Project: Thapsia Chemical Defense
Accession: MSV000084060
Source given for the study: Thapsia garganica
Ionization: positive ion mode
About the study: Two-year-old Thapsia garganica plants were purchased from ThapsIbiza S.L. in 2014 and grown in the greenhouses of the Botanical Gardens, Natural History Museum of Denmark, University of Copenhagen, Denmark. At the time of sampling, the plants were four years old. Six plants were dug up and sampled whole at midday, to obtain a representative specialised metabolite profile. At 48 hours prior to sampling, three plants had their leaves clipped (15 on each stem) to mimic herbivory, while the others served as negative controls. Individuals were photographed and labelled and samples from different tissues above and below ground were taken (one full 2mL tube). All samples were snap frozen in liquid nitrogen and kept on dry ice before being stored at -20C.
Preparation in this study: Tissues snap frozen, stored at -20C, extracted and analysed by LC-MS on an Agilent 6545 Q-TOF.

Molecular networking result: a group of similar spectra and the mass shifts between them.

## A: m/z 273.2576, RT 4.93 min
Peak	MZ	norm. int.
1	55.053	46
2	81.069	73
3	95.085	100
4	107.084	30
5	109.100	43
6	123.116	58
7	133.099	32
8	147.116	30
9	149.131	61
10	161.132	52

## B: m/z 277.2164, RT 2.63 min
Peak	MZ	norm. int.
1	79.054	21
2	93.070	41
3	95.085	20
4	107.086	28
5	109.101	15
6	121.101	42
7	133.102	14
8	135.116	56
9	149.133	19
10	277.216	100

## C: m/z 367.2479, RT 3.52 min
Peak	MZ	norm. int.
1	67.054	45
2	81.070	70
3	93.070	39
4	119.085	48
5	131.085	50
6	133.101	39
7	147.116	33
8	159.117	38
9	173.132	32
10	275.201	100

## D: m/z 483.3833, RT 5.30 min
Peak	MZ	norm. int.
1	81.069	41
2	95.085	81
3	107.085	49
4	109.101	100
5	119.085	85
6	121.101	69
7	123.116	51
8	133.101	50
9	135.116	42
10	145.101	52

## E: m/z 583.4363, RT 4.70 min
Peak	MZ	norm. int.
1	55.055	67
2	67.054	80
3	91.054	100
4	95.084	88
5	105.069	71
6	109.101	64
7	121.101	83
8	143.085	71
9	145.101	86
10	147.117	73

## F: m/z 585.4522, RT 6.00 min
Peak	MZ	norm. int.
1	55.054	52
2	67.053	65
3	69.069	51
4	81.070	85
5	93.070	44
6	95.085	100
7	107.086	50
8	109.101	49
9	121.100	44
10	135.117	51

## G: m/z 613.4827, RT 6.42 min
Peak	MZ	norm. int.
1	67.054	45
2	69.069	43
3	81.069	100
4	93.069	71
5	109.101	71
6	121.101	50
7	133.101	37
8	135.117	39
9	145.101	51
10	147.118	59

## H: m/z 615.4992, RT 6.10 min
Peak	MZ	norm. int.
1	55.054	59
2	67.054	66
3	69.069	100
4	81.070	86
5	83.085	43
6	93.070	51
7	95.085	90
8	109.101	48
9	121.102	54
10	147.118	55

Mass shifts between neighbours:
G vs F: delta m/z 28.030, +C2H4
H vs F: delta m/z 30.047, +C2H6
F vs D: delta m/z 102.069, +C5H10O2
F vs B: delta m/z 308.236, +C19H32O3
F vs E: delta m/z 2.016, +H2
F vs C: delta m/z 218.204, +C16H26
D vs A: delta m/z 210.126, +C12H18O3

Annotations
G: Tentative composition C39H65O5+.
F: Main product ions: 95.085 C7H11+, 81.070 C6H9+, 67.053 C5H7+. The ion is C37H61O5+.
H: Assigned ions: 121.102 C9H13+, 95.085 C7H11+, 81.070 C6H9+, 69.069 C5H9+, 67.054 C5H7+, 55.054 C4H7+. The ion is C39H67O5+.
D: The ion is C32H51O3+.
B: Assigned ions: 135.116 C10H15+, 121.101 C9H13+, 107.086 C8H11+, 93.070 C7H9+. Lipid FA 18:3;O (C18H30O3, [M+H-H2O]+), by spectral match. Only the carbons, unsaturation and extra oxygens of the chain are known.
E: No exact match. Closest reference: alisol A 24-acetate, CC(=O)OC(C(O)CC(C)C1=C2CC(O)C3C4(C)CCC(=O)C(C)(C)C4CCC3(C)C2(C)CC1)C(C)(C)O ([M+H-H2O]+ 515.3731), shifted by +68.0626 (+C5H8). (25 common, 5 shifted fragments) That gives C37H59O5+. The formula is firmer than the structure.
C: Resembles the [M+H-H2O]+ spectrum of FA 18:2;O3 (m/z 311.2217); the precursor differs by +C3H4O. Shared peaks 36, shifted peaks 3. That gives C21H35O5+.
A: Fragments: 95.085 C7H11+, 81.069 C6H9+. The ion is C20H33+.
